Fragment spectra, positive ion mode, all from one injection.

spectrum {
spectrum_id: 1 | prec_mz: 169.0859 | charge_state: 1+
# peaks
mz: 79.0543; intensity: 166; label: C6H7+
mz: 81.0699; intensity: 208; label: C6H9+
mz: 95.0855; intensity: 569; label: C7H11+
mz: 97.0648; intensity: 105; label: C6H9O+
mz: 105.0699; intensity: 154; label: C8H9+
mz: 109.0648; intensity: 194; label: C7H9O+
mz: 123.0805; intensity: 999; label: C8H11O+
mz: 125.0598; intensity: 149; label: C7H9O2+
mz: 151.0753; intensity: 191; label: C9H11O2+
mz: 169.0859; intensity: 251; label: C9H13O3+ precursor
}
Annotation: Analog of Terrein (CCCC1CC(=O)C(=O)C1=O); mass difference +14.0157, +CH2. Likely C9H12O3, observed as [M+H]+. Most simply one more CH2 (methylated form or homolog), position undetermined. The formula is firmer than the structure. Retention time: 2.2 min.

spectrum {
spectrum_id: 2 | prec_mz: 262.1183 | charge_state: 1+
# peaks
mz: 130.0653; intensity: 235; label: C9H8N+
mz: 132.0810; intensity: 288; label: C9H10N+
mz: 132.1021; intensity: 143
mz: 144.0809; intensity: 908; label: C10H10N+
mz: 159.0916; intensity: 685; label: C10H11N2+
mz: 164.9205; intensity: 213
mz: 170.0601; intensity: 447; label: C11H8NO+
mz: 203.0820; intensity: 147; label: C11H11N2O2+
mz: 245.0919; intensity: 999; label: C13H13N2O3+
mz: 246.0953; intensity: 165
}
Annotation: Formula C13H15N3O3, ion [M+H]+. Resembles Trp-gly (NC(Cc1c[nH]c2ccccc12)C(=O)NCC(=O)O) but not peak for peak; possibly an isomer. Belongs to Organic acids and derivatives / Carboxylic acids and derivatives. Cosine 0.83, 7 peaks. Retention time: 1.2 min.

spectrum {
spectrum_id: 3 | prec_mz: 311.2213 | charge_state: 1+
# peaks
mz: 71.0857; intensity: 310; label: C5H11+
mz: 95.0854; intensity: 273; label: C7H11+
mz: 99.0804; intensity: 336; label: C6H11O+
mz: 109.1011; intensity: 419; label: C8H13+
mz: 125.0962; intensity: 270
mz: 139.1120; intensity: 260
mz: 155.1067; intensity: 273
mz: 275.2004; intensity: 426; label: C18H27O2+
mz: 293.2109; intensity: 999; label: C18H29O3+
mz: 311.2197; intensity: 273; label: C18H31O4+ precursor
}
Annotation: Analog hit: FA 18:1;O2 | [M+H-H2O]+ | delta +13.9793 | +O -H2. That gives C18H31O4+. Treat the relationship as a lead only. Retention time: 4.1 min.

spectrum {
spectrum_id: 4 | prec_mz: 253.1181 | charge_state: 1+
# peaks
mz: 60.0448; intensity: 718; label: C2H6NO+
mz: 84.0808; intensity: 282; label: C5H10N+
mz: 120.0808; intensity: 744; label: C8H10N+
mz: 148.1122; intensity: 437
mz: 166.0863; intensity: 999; label: C9H12NO2+
mz: 167.0896; intensity: 130
mz: 175.1233; intensity: 150
mz: 207.1128; intensity: 206; label: C11H15N2O2+
mz: 208.1697; intensity: 132
mz: 253.1181; intensity: 214; label: C12H17N2O4+ precursor
}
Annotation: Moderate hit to Ser-phe, NC(CO)C(=O)NC(Cc1ccccc1)C(=O)O; C12H16N2O4 as [M+H]+. The formula is firmer than the structure. Belongs to Organic acids and derivatives > Carboxylic acids and derivatives. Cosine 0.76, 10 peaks. Retention time: 0.8 min.

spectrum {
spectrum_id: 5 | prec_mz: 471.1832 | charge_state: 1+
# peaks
mz: 95.0103; intensity: 41; label: C3H4NaO2+
mz: 113.0209; intensity: 66; label: C3H6NaO3+
mz: 185.0422; intensity: 108; label: C6H10NaO5+
mz: 201.0373; intensity: 54; label: C6H10NaO6+
mz: 234.0861; intensity: 382; label: C11H15NaO4+•
mz: 235.0907; intensity: 42
mz: 259.0787; intensity: 124; label: C9H16NaO7+
mz: 277.1047; intensity: 59; label: C13H18NaO5+
mz: 441.1720; intensity: 40; label: C19H30NaO10+
mz: 471.1831; intensity: 999; label: C20H32NaO11+ precursor
}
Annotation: C20H32NaO11+; most likely C20H32O11 as [M+Na]+. No structure assigned. Likely class: Benzene and substituted derivatives. Retention time: 2.4 min.
Candidates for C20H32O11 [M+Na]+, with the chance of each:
COc1cc(CCCO)cc(OC)c1OC(CO)COC1OC(CO)C(O)C(O)C1O (in silico): 0.19
COc1cc(OC(CO)COC2OC(CO)C(O)C(O)C2O)c(OC)cc1CCCO: 0.13
none of these: 0.68

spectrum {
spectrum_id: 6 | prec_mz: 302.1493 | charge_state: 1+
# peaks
mz: 70.0654; intensity: 185
mz: 114.0550; intensity: 248
mz: 116.0706; intensity: 210
mz: 130.0652; intensity: 115
mz: 132.0809; intensity: 192; label: C9H10N+
mz: 144.0809; intensity: 166; label: C10H10N+
mz: 159.0916; intensity: 999; label: C10H11N2+
mz: 160.0949; intensity: 103
mz: 170.0600; intensity: 214; label: C11H8NO+
mz: 285.1230; intensity: 550; label: C16H17N2O3+
}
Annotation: C16H19N3O3, [M+H]+: trp-pro or an isomer (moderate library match). N1(C(=O)C(N)Cc2c[nH]c3ccccc23)CCCC1C(=O)O. Compound class: Organic acids and derivatives > Carboxylic acids and derivatives. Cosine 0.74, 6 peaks. Retention time: 2.5 min.

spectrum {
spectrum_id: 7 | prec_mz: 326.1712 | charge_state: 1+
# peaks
mz: 70.0654; intensity: 67; label: C4H8N+
mz: 71.0858; intensity: 75; label: C5H11+
mz: 89.0596; intensity: 141; label: C4H9O2+
mz: 110.0713; intensity: 139; label: C5H8N3+
mz: 133.0862; intensity: 66; label: C6H13O3+
mz: 262.1549; intensity: 102; label: C14H20N3O2+
mz: 265.1544; intensity: 76; label: C14H21N2O3+
mz: 280.1653; intensity: 999; label: C14H22N3O3+
mz: 281.1691; intensity: 160
mz: 326.1708; intensity: 744; label: C15H24N3O5+ precursor
}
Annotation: C15H24N3O5+; most likely C15H23N3O5 as [M+H]+. No structure assigned. Likely class: Carboxylic acids and derivatives. Retention time: 2.0 min.
Candidates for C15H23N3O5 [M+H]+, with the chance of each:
O=C(O)CCCCCCCC(=O)NC(Cc1cnc[nH]1)C(=O)O (in silico): 0.20
none of these: 0.80

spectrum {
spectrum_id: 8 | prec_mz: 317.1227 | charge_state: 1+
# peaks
mz: 81.0335; intensity: 234; label: C5H5O+
mz: 167.0702; intensity: 329; label: C9H11O3+
mz: 178.0626; intensity: 203; label: C10H10O3+•
mz: 182.0578; intensity: 240; label: C9H10O4+•
mz: 185.0809; intensity: 352; label: C9H13O4+
mz: 194.0577; intensity: 999; label: C10H10O4+•
mz: 197.0811; intensity: 684; label: C10H13O4+
mz: 209.0808; intensity: 821; label: C11H13O4+
mz: 227.0916; intensity: 238; label: C11H15O5+
mz: 263.0909; intensity: 436; label: C14H15O5+
}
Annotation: Level 4: C14H20O8 | [M+H]+. Retention time: 2.2 min.

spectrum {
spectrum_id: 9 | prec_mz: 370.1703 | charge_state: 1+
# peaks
mz: 85.0284; intensity: 631; label: C4H5O2+
mz: 97.0283; intensity: 134; label: C5H5O2+
mz: 103.0389; intensity: 702; label: C4H7O3+
mz: 109.0284; intensity: 116; label: C6H5O2+
mz: 127.0391; intensity: 999; label: C6H7O3+
mz: 128.0425; intensity: 70
mz: 145.0496; intensity: 473; label: C6H9O4+
mz: 146.0530; intensity: 75
mz: 163.0599; intensity: 397; label: C6H11O5+
mz: 271.0811; intensity: 61; label: C12H15O7+
}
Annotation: C14H28NO10+; most likely C14H24O10 as [M+NH4]+. No structure assigned. Likely class: Saccharolipids. Retention time: 1.1 min.
Candidates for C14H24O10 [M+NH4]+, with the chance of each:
CCOC1OC(COC(=O)CC(C)(O)CC(=O)O)C(O)C(O)C1O: 0.23
CCOC1OC(CO)C(OC(=O)CC(C)(O)CC(=O)O)C(O)C1O: 0.07
none of these: 0.70

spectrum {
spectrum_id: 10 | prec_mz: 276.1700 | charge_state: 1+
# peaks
mz: 59.0496; intensity: 52; label: C3H7O+
mz: 94.0651; intensity: 57; label: C6H8N+
mz: 95.0603; intensity: 409; label: C5H7N2+
mz: 95.0855; intensity: 64; label: C7H11+
mz: 138.1280; intensity: 125; label: C9H16N+
mz: 150.1278; intensity: 205; label: C10H16N+
mz: 173.1327; intensity: 58; label: C13H17+
mz: 188.1436; intensity: 59; label: C13H18N+
mz: 232.1807; intensity: 999; label: C14H22N3+
mz: 233.1841; intensity: 179
}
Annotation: Ion formula C15H22N3O2+; adduct and structure open. Retention time: 3.2 min.
Candidates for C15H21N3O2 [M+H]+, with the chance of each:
CCCCCc1cccn1C(Cc1cnc[nH]1)C(=O)O (in silico): 0.12
none of these: 0.88

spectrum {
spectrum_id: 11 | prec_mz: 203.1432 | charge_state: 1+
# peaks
mz: 109.0648; intensity: 146; label: C7H9O+
mz: 119.0856; intensity: 777; label: C9H11+
mz: 120.0892; intensity: 66
mz: 123.0806; intensity: 105; label: C8H11O+
mz: 149.0961; intensity: 71; label: C10H13O+
mz: 159.1167; intensity: 999; label: C12H15+
mz: 160.1199; intensity: 156
mz: 167.1068; intensity: 110
mz: 169.0860; intensity: 136
mz: 203.1432; intensity: 183; label: C14H19O+ precursor
}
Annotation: Ion formula C14H19O+; adduct and structure open. Retention time: 2.8 min.

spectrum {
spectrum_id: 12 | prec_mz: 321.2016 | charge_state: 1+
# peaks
mz: 84.0808; intensity: 565; label: C5H10N+
mz: 86.0964; intensity: 947; label: C5H12N+
mz: 130.0500; intensity: 185; label: C5H8NO3+
mz: 132.1021; intensity: 999; label: C6H14NO2+
mz: 140.1072; intensity: 232; label: C8H14NO+
mz: 195.0746; intensity: 162
mz: 237.1595; intensity: 719; label: C13H21N2O2+
mz: 267.1334; intensity: 239
mz: 278.1112; intensity: 125
mz: 303.1910; intensity: 130; label: C14H27N2O5+
}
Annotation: C14H29N2O6+; most likely C14H28N2O6 as [M+H]+. No structure assigned. Retention time: 0.4 min.
Candidates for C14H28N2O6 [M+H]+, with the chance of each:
CCC(=O)NCCCCCNCC(=O)C(O)C(O)C(O)CO (in silico): 0.20
none of these: 0.80

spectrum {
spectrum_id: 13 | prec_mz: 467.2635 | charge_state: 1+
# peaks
mz: 157.1011; intensity: 585; label: C12H13+
mz: 159.1167; intensity: 344; label: C12H15+
mz: 183.1171; intensity: 702; label: C14H15+
mz: 199.1485; intensity: 614; label: C15H19+
mz: 203.1070; intensity: 542; label: C13H15O2+
mz: 209.1326; intensity: 607; label: C16H17+
mz: 233.1324; intensity: 475; label: C18H17+
mz: 245.1535; intensity: 999; label: C16H21O2+
mz: 251.1428; intensity: 726; label: C18H19O+
mz: 269.1535; intensity: 687
}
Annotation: C25H39O8+; most likely C25H38O8 as [M+H]+. No structure assigned. Retention time: 4.0 min.

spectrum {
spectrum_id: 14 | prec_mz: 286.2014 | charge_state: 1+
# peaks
mz: 85.0648; intensity: 70; label: C5H9O+
mz: 99.0440; intensity: 68; label: C5H7O2+
mz: 109.1012; intensity: 479; label: C8H13+
mz: 123.0805; intensity: 86; label: C8H11O+
mz: 127.1118; intensity: 524; label: C8H15O+
mz: 133.1013; intensity: 73; label: C10H13+
mz: 151.1117; intensity: 147; label: C10H15O+
mz: 191.1432; intensity: 120; label: C13H19O+
mz: 209.1536; intensity: 568; label: C13H21O2+
mz: 227.1639; intensity: 999; label: C13H23O3+
}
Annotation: C15H28NO4+; most likely C15H24O4 as [M+NH4]+. No structure assigned. Retention time: 2.9 min.

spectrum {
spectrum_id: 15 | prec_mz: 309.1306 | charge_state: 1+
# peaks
mz: 71.0858; intensity: 46; label: C5H11+
mz: 99.0804; intensity: 20; label: C6H11O+
mz: 123.0807; intensity: 21; label: C8H11O+
mz: 125.0962; intensity: 21; label: C8H13O+
mz: 141.0660; intensity: 177
mz: 152.0568; intensity: 28
mz: 234.0861; intensity: 339; label: C11H15NaO4+•
mz: 235.0890; intensity: 42
mz: 293.1497; intensity: 80
mz: 309.1306; intensity: 999; label: C14H22NaO6+ precursor
}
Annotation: C14H22NaO6+; most likely C14H22O6 as [M+Na]+. No structure assigned. Retention time: 2.6 min.
Candidates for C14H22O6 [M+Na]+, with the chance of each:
COc1cc(CCCO)cc(OC)c1OC(CO)CO: 0.19
none of these: 0.81

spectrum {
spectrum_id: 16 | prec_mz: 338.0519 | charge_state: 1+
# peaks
mz: 71.0606; intensity: 246; label: C3H7N2+
mz: 155.0386; intensity: 167; label: C5H7N4S+ (piece *Cc1csc(N=C(N)N)n1)
mz: 189.0265; intensity: 999; label: C5H9N4S2+ (piece *SCc1csc(N=C(N)N)n1)
mz: 190.0307; intensity: 52
mz: 191.0222; intensity: 57
mz: 259.0791; intensity: 180; label: C8H15N6S2+ (piece *N=C(N)CCSCc1csc(N=C(N)N)n1)
}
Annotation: Best structure, with high confidence: famotidine, NC(N)=Nc1nc(CSCCC(N)=NS(N)(=O)=O)cs1 (C8H15N7O2S3, [M+H]+). Likely class: Azoles. Retention time: 0.6 min.
Candidates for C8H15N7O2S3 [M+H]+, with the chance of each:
famotidine, NC(N)=Nc1nc(CSCCC(N)=NS(N)(=O)=O)cs1: 0.95
none of these: 0.05

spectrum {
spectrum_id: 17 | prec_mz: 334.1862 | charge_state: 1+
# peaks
mz: 55.0547; intensity: 256; label: C4H7+
mz: 81.0700; intensity: 242; label: C6H9+
mz: 95.0855; intensity: 421; label: C7H11+
mz: 97.0648; intensity: 999; label: C6H9O+
mz: 99.0441; intensity: 265; label: C5H7O2+
mz: 101.0597; intensity: 528; label: C5H9O2+
mz: 109.0649; intensity: 246; label: C7H9O+
mz: 113.0598; intensity: 422; label: C6H9O2+
mz: 121.1013; intensity: 253; label: C9H13+
mz: 131.0705; intensity: 292; label: C6H11O3+
}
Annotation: Ion formula C15H28NO7+; adduct and structure open. Retention time: 3.8 min.

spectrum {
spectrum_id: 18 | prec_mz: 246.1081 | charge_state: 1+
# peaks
mz: 70.0653; intensity: 140; label: C4H8N+
mz: 72.0810; intensity: 999; label: C4H10N+
mz: 84.0808; intensity: 465; label: C5H10N+
mz: 86.0964; intensity: 632; label: C5H12N+
mz: 116.0706; intensity: 176; label: C5H10NO2+
mz: 132.0769; intensity: 224; label: C4H10N3O2+
mz: 133.0609; intensity: 193; label: C4H9N2O3+
mz: 148.0605; intensity: 350; label: C5H10NO4+
mz: 186.0875; intensity: 255; label: C7H12N3O3+
mz: 246.1081; intensity: 917; label: C9H16N3O5+ precursor
}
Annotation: Ion formula C9H16N3O5+; adduct and structure open. Retention time: 0.3 min.

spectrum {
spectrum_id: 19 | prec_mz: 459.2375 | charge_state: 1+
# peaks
mz: 81.0337; intensity: 130; label: C5H5O+
mz: 95.0491; intensity: 999; label: C6H7O+
mz: 109.0650; intensity: 115; label: C7H9O+
mz: 305.1750; intensity: 132; label: C18H25O4+
mz: 339.1951; intensity: 132; label: C22H27O3+
mz: 363.1967; intensity: 136; label: C24H27O3+
mz: 381.2054; intensity: 420; label: C24H29O4+
mz: 399.2166; intensity: 487; label: C24H31O5+
mz: 400.2203; intensity: 130
mz: 459.2376; intensity: 213; label: C26H35O7+ precursor
}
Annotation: Ion formula C26H35O7+; adduct and structure open. Retention time: 3.8 min.

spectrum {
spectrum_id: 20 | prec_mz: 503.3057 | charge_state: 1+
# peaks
mz: 86.0965; intensity: 41
mz: 87.0441; intensity: 119; label: C4H7O2+
mz: 89.0597; intensity: 999; label: C4H9O2+
mz: 90.0630; intensity: 44
mz: 103.0389; intensity: 342
mz: 131.0704; intensity: 41; label: C6H11O3+
mz: 133.0861; intensity: 426; label: C6H13O3+
mz: 134.0894; intensity: 33
mz: 177.1121; intensity: 72; label: C8H17O4+
}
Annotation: [M+H]+ of C22H46O12. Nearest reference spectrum undecaethylene glycol, OCCOCCOCCOCCOCCOCCOCCOCCOCCOCCOCCO; the fit is partial, so an isomer is as likely. Belongs to Organic oxygen compounds > Organooxygen compounds. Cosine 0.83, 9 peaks. Retention time: 2.7 min.
